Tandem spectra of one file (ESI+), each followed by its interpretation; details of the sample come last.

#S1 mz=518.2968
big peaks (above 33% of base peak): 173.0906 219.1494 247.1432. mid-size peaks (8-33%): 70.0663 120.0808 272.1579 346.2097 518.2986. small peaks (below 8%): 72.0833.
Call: Ion C26H40N5O6+, likely [M+H]+ of C26H39N5O6; structure open. Likely class: Polypeptides. Estimated probability 0.95. It comes off at 11.4 min.
Chance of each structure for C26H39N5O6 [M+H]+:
CC(C)C(NC(=O)C(N)Cc1ccccc1)C(=O)NC(C(=O)N1CCCC1C(=O)NCC(=O)O)C(C)C (in silico), p=0.15
something else, p=0.85
Peaks:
70.0663 = C4H8N+
120.0808 = C8H10N+
219.1494 = C13H19N2O+
247.1432 = C14H19N2O2+
272.1579 = C7H22N5O6+
346.2097 = C14H28N5O5+
518.2986 = precursor

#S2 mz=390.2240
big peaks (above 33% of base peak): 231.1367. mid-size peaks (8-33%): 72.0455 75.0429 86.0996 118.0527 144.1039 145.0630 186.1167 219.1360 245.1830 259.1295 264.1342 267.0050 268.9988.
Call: Ion C17H32N3O7+, likely [M+H]+ of C17H31N3O7; structure open. Estimated probability 0.94. It comes off at 11.4 min.
Peaks:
72.0455 = C3H6NO+
118.0527 = C7H6N2+•
145.0630 = C8H7N3+•
231.1367 = C15H19O2+
259.1295 = C11H19N2O5+

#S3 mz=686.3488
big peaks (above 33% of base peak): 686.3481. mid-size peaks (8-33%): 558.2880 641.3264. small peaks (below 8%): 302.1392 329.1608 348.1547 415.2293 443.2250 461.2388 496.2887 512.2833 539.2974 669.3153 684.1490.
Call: Ion C31H49N7NaO9+, likely [M+Na]+ of C31H49N7O9; structure open. Likely class: Polypeptides. Estimated probability 0.98. It comes off at 11.4 min.
Peaks:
641.3264 = C30H46N6NaO8+ (CH3NO lost)
686.3481 = precursor

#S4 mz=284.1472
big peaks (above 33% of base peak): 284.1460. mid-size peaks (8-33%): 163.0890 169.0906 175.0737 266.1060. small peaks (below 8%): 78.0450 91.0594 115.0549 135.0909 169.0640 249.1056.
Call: Not annotated. It comes off at 11.4 min.

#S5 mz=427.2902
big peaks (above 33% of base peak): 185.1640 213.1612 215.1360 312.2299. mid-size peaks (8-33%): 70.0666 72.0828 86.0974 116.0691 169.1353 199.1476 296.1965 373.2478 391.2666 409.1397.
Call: Ion C21H39N4O5+, likely [M+H]+ of C21H38N4O5; structure open. Estimated probability 0.96. It comes off at 11.4 min.
Chance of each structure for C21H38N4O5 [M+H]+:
CC(C)CC(NC(=O)C(N)C(C)C)C(=O)NC(C(=O)N1CCCC1C(=O)O)C(C)C (in silico), p=0.09
CCC(C)C(NC(=O)C(N)C(C)C)C(=O)NC(C(=O)N1CCCC1C(=O)O)C(C)C (in silico), p=0.03
something else, p=0.88
Peaks:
86.0974 = C5H12N+
185.1640 = C10H21N2O+
199.1476 = C15H19+
213.1612 = C11H21N2O2+
296.1965 = C15H26N3O3+

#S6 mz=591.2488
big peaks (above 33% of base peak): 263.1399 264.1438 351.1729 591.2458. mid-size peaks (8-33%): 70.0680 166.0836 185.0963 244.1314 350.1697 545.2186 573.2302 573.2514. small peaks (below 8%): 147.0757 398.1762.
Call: Unknown. It comes off at 11.4 min.

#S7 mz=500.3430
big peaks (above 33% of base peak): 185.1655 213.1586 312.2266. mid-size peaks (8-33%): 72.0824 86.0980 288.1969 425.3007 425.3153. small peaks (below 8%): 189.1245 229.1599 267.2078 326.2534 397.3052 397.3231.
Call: Ion C24H46N5O6+, likely [M+H]+ of C24H45N5O6; structure open. Estimated probability 0.95. It comes off at 11.5 min.
Chance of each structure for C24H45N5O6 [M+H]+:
CC(C)CC(N)C(=O)NC(C(=O)NC(C(=O)NC(CC(C)C)C(=O)NCC(=O)O)C(C)C)C(C)C (in silico), p=0.06
CCC(C)C(NC(=O)C(N)C(C)C)C(=O)NC(C(=O)NC(C(=O)NCC(=O)O)C(C)CC)C(C)C, p=0.04
something else, p=0.90
Peaks:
185.1655 = C10H21N2O+
189.1245 = C8H17N2O3+
229.1599 = C16H21O+
267.2078 = C15H27N2O2+
326.2534 = C16H32N5O2+
425.3007 = C23H41N2O5+ (CH5N3O lost)
425.3153 = C22H41N4O4+ (C2H5NO2 lost)

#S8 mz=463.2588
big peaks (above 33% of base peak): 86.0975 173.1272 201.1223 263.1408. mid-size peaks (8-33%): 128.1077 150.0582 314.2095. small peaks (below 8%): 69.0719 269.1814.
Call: Ion C20H39N4O6S+, likely [M+H]+ of C20H38N4O6S; structure open. Estimated probability 0.97. It comes off at 11.5 min.
Peaks:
86.0975 = C5H12N+
128.1077 = C7H14NO+
150.0582 = C5H12NO2S+
173.1272 = C8H17N2O2+
201.1223 = C9H17N2O3+
263.1408 = C11H23N2O3S+

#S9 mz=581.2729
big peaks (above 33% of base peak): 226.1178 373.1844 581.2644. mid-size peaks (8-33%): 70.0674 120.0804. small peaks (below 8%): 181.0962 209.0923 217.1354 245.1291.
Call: Ion C29H37N6O7+, likely [M+H]+ of C29H36N6O7; structure open. Estimated probability 0.98. It comes off at 11.5 min.
Peaks:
120.0804 = C8H10N+
209.0923 = C10H13N2O3+
226.1178 = C10H16N3O3+
245.1291 = C14H17N2O2+

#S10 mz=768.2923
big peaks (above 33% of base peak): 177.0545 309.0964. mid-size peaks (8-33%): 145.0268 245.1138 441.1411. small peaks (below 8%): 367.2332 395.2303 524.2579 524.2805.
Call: Ion C32H50NO20+, likely [M+NH4]+ of C32H46O20; structure open. Likely class: Cinnamic acids and derivatives. Estimated probability 0.93. It comes off at 11.5 min.
Peaks:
177.0545 = C10H9O3+
309.0964 = C15H17O7+
367.2332 = C17H35O8+
441.1411 = C20H25O11+
524.2579 = C19H42NO15+

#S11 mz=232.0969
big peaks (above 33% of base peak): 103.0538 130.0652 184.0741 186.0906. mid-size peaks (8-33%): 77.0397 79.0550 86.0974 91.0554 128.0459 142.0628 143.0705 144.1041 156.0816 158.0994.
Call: C13H14NO3+ fits the precursor and fragments; [M+H]+ of C13H13NO3. Structure not assigned. It comes off at 11.6 min.
Peaks:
77.0397 = C6H5+
79.0550 = C6H7+
91.0554 = C7H7+
103.0538 = C8H7+
130.0652 = C9H8N+
143.0705 = C7H11O3+ (C6H3N lost)
156.0816 = C11H10N+ (C2H4O3 lost)
186.0906 = C12H12NO+ (CH2O2 lost)

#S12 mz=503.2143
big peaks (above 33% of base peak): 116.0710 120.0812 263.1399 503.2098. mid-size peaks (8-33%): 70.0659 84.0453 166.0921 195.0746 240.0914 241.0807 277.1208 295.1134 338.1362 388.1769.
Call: Ion C24H31N4O8+, likely [M+H]+ of C24H30N4O8; structure open. Likely class: Polypeptides. Estimated probability 0.92. It comes off at 11.6 min.
Chance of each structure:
O=C(O)CCC(NC(=O)C1CCC(=O)N1)C(=O)NC(Cc1ccccc1)C(=O)N1CCCC1C(=O)O as [M+H]+ (in silico), p=0.14
NC(CCC(=O)O)C(=O)NC(CCC(=O)O)C(=O)NC(Cc1ccccc1)C(=O)N1CCCC1C(=O)O as [M+H-H2O]+ (in silico), p=0.04
something else, p=0.82
Peaks:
70.0659 = C4H8N+
84.0453 = C4H6NO+
116.0710 = C5H10NO2+
120.0812 = C8H10N+
241.0807 = C10H13N2O5+
263.1399 = C14H19N2O3+
388.1769 = C21H26NO6+
503.2098 = precursor

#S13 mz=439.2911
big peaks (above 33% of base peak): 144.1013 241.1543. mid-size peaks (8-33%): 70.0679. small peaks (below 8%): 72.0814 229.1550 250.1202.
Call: Ion C22H39N4O5+, likely [M+H]+ of C22H38N4O5; structure open. Likely class: Carboxylic acids and derivatives. Estimated probability 0.96. It comes off at 11.6 min.
Chance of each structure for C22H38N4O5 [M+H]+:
CCOC(=O)C1CCCN1C(=O)C1CCCN1C(=O)C(NC(=O)C(N)C(C)C)C(C)C (in silico), p=0.15
something else, p=0.85
Peaks:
72.0814 = C4H10N+
144.1013 = C7H14NO2+
229.1550 = C11H21N2O3+
241.1543 = C12H21N2O3+

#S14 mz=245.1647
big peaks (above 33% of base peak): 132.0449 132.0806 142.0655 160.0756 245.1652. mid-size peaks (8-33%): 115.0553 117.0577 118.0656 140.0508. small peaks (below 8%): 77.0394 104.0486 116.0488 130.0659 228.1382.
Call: Ion C15H21N2O+, likely [M+H]+ of C15H20N2O; structure open. Estimated probability 0.99. It comes off at 11.6 min.
Chance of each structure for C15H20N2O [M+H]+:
2'-(2-methylpropyl)spiro[1H-indole-3,3'-pyrrolidine]-2-one, CC(C)CC1NCCC12C(=O)Nc1ccccc12 (in silico), p=0.08
2'-tert-butylspiro[1H-indole-3,3'-pyrrolidine]-2-one, CC(C)(C)C1NCCC12C(=O)Nc1ccccc12, p=0.06
something else, p=0.86
Peaks:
77.0394 = C6H5+
104.0486 = C7H6N+
115.0553 = C9H7+
116.0488 = C8H6N+
117.0577 = C8H7N+•
118.0656 = C8H8N+
130.0659 = C9H8N+
132.0449 = C8H6NO+
132.0806 = C9H10N+
142.0655 = C10H8N+
160.0756 = C10H10NO+ (C5H11N lost)
228.1382 = C15H18NO+ (NH3 lost)
245.1652 = precursor

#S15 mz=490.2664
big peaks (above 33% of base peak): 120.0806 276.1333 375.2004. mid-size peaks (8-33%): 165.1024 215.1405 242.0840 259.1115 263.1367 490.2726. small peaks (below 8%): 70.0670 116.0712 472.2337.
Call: Ion C24H36N5O6+, likely [M+H]+ of C24H35N5O6; structure open. Estimated probability 0.98. It comes off at 11.7 min.
Chance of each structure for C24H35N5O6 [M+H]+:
CC(C)C(NC(=O)C(CCC(N)=O)NC(=O)C(N)Cc1ccccc1)C(=O)N1CCCC1C(=O)O (in silico), p=0.17
something else, p=0.83
Peaks:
116.0712 = C5H10NO2+
120.0806 = C8H10N+
165.1024 = C9H13N2O+
215.1405 = C10H19N2O3+
259.1115 = C19H15O+
276.1333 = C14H18N3O3+
375.2004 = C19H27N4O4+

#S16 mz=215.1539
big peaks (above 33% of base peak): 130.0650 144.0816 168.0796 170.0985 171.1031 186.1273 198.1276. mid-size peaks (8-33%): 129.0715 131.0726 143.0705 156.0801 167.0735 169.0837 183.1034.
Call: Ion C14H19N2+, likely [M+H]+ of C14H18N2; structure open. Likely class: Indoles and derivatives. Estimated probability 0.92. It comes off at 11.7 min.
Peaks:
130.0650 = C9H8N+ (C5H11N lost)
131.0726 = C9H9N+•
144.0816 = C10H10N+ (C4H9N lost)
156.0801 = C11H10N+ (C3H9N lost)
171.1031 = C12H13N+•
183.1034 = C13H13N+•
186.1273 = C13H16N+ (CH3N lost)
198.1276 = C14H16N+ (NH3 lost)

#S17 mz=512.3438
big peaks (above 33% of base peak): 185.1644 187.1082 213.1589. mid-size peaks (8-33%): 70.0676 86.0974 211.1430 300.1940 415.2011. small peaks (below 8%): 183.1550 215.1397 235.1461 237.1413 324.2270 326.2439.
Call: Ion C25H46N5O6+, likely [M+H]+ of C25H45N5O6; structure open. Likely class: Polypeptides. Estimated probability 0.96. It comes off at 11.7 min.
Peaks:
86.0974 = C5H12N+
185.1644 = C10H21N2O+
187.1082 = C8H15N2O3+
213.1589 = C11H21N2O2+
215.1397 = C10H19N2O3+
324.2270 = C17H30N3O3+
326.2439 = C17H32N3O3+

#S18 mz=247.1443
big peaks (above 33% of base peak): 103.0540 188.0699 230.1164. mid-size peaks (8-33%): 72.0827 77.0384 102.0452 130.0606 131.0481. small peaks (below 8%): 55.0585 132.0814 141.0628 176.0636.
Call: The ion is C14H19N2O2+. Estimated probability 0.95. It comes off at 11.7 min.
Peaks:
77.0384 = C6H5+
103.0540 = C8H7+
131.0481 = C9H7O+
132.0814 = C9H10N+
188.0699 = C11H10NO2+ (C3H9N lost)
230.1164 = C14H16NO2+ (NH3 lost)

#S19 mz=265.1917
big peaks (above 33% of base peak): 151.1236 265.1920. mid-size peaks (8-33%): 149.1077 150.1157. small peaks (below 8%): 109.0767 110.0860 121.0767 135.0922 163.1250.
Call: The ion is C15H25N2O2+. Likely class: Carboxylic acids and derivatives. Estimated probability 1.00. It comes off at 11.7 min.
Peaks:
109.0767 = C6H9N2+
121.0767 = C7H9N2+
135.0922 = C8H11N2+
149.1077 = C9H13N2+
150.1157 = C9H14N2+•
151.1236 = C9H15N2+
265.1920 = precursor

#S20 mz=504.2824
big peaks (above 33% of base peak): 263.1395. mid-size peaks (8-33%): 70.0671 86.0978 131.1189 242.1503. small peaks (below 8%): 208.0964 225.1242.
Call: Ion C25H38N5O6+, likely [M+H]+ of C25H37N5O6; structure open. Estimated probability 0.99. It comes off at 11.7 min.
Peaks:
131.1189 = C6H15N2O+
208.0964 = C11H14NO3+
225.1242 = C11H17N2O3+
242.1503 = C11H20N3O3+
263.1395 = C14H19N2O3+

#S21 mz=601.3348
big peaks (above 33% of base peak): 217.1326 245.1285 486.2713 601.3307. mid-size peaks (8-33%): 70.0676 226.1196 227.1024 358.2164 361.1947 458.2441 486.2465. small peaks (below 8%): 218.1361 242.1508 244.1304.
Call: Ion C30H45N6O7+, likely [M+H]+ of C30H44N6O7; structure open. Likely class: Polypeptides. Estimated probability 0.95. It comes off at 11.8 min.
Peaks:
217.1326 = C13H17N2O+
226.1196 = C10H16N3O3+
242.1508 = C11H20N3O3+
244.1304 = C10H18N3O4+
245.1285 = C14H17N2O2+
358.2164 = C25H28NO+
458.2441 = C28H32N3O3+
486.2713 = C25H36N5O5+
601.3307 = precursor

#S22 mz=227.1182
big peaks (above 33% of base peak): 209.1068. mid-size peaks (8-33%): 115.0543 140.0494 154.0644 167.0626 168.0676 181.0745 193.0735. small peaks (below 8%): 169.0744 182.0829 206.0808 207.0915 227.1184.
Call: The ion is C14H15N2O+. Estimated probability 1.00. It comes off at 11.8 min.
Peaks:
115.0543 = C9H7+
140.0494 = C10H6N+ (C4H9NO lost)
154.0644 = C11H8N+ (C3H7NO lost)
168.0676 = C11H8N2+•
209.1068 = C14H13N2+ (H2O lost)
227.1184 = precursor

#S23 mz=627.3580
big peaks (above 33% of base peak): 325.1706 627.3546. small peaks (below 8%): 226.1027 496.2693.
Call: Ion C28H52N4NaO10+, likely [2M+Na]+ of C14H26N2O5; structure open. This ion alone may not settle the call. Estimated probability 0.92. It comes off at 11.8 min.
Peaks:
226.1027 = C6H16N3O6+
627.3546 = precursor

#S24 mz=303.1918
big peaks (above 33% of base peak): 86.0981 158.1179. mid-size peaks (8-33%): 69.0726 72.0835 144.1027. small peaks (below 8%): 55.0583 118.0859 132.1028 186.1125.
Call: Ion C14H27N2O5+, likely [M+H]+ of C14H26N2O5; structure open. Estimated probability 0.99. It comes off at 11.8 min.
Peaks:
118.0859 = C5H12NO2+
132.1028 = C6H14NO2+
144.1027 = C7H14NO2+
158.1179 = C8H16NO2+
186.1125 = C9H16NO3+

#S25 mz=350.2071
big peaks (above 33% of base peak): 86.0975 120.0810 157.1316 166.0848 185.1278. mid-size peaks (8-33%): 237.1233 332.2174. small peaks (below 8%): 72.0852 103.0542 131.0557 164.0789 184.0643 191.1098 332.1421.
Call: Ion C18H28N3O4+, likely [M+H]+ of C18H27N3O4; structure open. Likely class: Polypeptides. Estimated probability 0.97. It comes off at 11.8 min.
Chance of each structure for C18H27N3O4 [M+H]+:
Ile-Ala-Phe, CCC(C)C(N)C(=O)NC(C)C(=O)NC(Cc1ccccc1)C(=O)O, p=0.60
Leu-Ala-Phe, CC(C)CC(N)C(=O)NC(C)C(=O)NC(Cc1ccccc1)C(=O)O, p=0.06
something else, p=0.34
Peaks:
86.0975 = C5H12N+
103.0542 = C8H7+
120.0810 = C8H10N+
185.1278 = C9H17N2O2+
237.1233 = C12H17N2O3+

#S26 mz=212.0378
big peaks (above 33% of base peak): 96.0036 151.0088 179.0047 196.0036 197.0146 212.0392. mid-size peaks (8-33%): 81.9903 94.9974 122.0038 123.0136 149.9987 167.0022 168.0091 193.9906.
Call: Ion C9H10NO3S+, likely [M+H]+ of C9H9NO3S; structure open. Estimated probability 0.98. It comes off at 11.9 min.
Peaks:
96.0036 = C5H4S+•
123.0136 = C6H5NS+•
151.0088 = C7H5NOS+•
179.0047 = C8H5NO2S+•
197.0146 = C8H7NO3S+•
212.0392 = precursor

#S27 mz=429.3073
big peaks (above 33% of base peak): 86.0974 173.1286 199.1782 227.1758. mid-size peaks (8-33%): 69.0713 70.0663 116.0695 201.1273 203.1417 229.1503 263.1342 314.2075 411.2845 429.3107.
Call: Ion C21H41N4O5+, likely [M+H]+ of C21H40N4O5; structure open. Estimated probability 0.94. It comes off at 11.9 min.
Peaks:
70.0663 = C4H8N+
86.0974 = C5H12N+
173.1286 = C8H17N2O2+
201.1273 = C14H17O+
227.1758 = C12H23N2O2+
263.1342 = C9H19N4O5+
314.2075 = C15H28N3O4+
429.3107 = precursor

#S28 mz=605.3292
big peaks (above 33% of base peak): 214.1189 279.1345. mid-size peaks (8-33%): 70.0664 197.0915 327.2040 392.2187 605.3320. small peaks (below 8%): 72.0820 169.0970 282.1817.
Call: Ion C29H45N6O8+, likely [M+H]+ of C29H44N6O8; structure open. Likely class: Polypeptides. Estimated probability 1.00. It comes off at 11.9 min.
Peaks:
72.0820 = C4H10N+
169.0970 = C8H13N2O2+
197.0915 = C9H13N2O3+
214.1189 = C9H16N3O3+
282.1817 = C14H24N3O3+
327.2040 = C15H27N4O4+
392.2187 = C20H30N3O5+
605.3320 = precursor

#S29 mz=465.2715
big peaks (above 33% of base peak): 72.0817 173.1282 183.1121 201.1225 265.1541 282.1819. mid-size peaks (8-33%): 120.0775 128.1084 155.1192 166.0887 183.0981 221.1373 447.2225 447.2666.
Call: Ion C23H37N4O6+, likely [M+H]+ of C23H36N4O6; structure open. Likely class: Polypeptides. Estimated probability 0.96. It comes off at 11.9 min.
Peaks:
72.0817 = C4H10N+
120.0775 = C3H10N3O2+
155.1192 = C8H15N2O+
173.1282 = C8H17N2O2+
183.0981 = C5H15N2O5+
183.1121 = C9H15N2O2+
201.1225 = C9H17N2O3+
265.1541 = C14H21N2O3+
282.1819 = C14H24N3O3+

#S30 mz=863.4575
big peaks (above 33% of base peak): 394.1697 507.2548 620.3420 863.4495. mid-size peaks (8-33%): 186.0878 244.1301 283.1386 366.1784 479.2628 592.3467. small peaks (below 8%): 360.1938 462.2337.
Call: No confident match or formula. It comes off at 12.0 min.

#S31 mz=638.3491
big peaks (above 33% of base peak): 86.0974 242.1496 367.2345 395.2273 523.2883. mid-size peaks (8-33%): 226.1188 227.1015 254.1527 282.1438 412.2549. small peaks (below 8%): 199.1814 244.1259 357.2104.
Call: Ion C29H48N7O9+, likely [M+H]+ of C29H47N7O9; structure open. Likely class: Polypeptides. Estimated probability 0.97. It comes off at 12.0 min.
Peaks:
86.0974 = C5H12N+
199.1814 = C11H23N2O+
226.1188 = C10H16N3O3+
242.1496 = C11H20N3O3+
244.1259 = C5H18N5O6+
282.1438 = C13H20N3O4+

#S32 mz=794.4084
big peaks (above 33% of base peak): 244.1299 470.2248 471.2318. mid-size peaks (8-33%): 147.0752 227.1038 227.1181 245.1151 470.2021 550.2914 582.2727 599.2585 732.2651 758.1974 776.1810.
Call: No confident match or formula. It comes off at 12.0 min.

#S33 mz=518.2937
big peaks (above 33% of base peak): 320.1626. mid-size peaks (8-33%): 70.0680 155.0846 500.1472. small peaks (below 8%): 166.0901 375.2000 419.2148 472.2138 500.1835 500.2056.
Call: Ion C26H40N5O6+, likely [M+H]+ of C26H39N5O6; structure open. Likely class: Polypeptides. Estimated probability 0.92. It comes off at 12.1 min.
Chance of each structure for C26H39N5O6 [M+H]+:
CC(C)C(N)C(=O)NC(C(=O)N1CCCC1C(=O)NCC(=O)NC(Cc1ccccc1)C(=O)O)C(C)C (in silico), p=0.17
something else, p=0.83
Peaks:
155.0846 = C12H11+
375.2000 = C19H27N4O4+
419.2148 = C22H31N2O6+ (C4H9N3 lost)

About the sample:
Source given for the study: vinegar
Acquired on: Agilent 5977B,  TripleTOF5600
Material: commercial vinegar
Dataset: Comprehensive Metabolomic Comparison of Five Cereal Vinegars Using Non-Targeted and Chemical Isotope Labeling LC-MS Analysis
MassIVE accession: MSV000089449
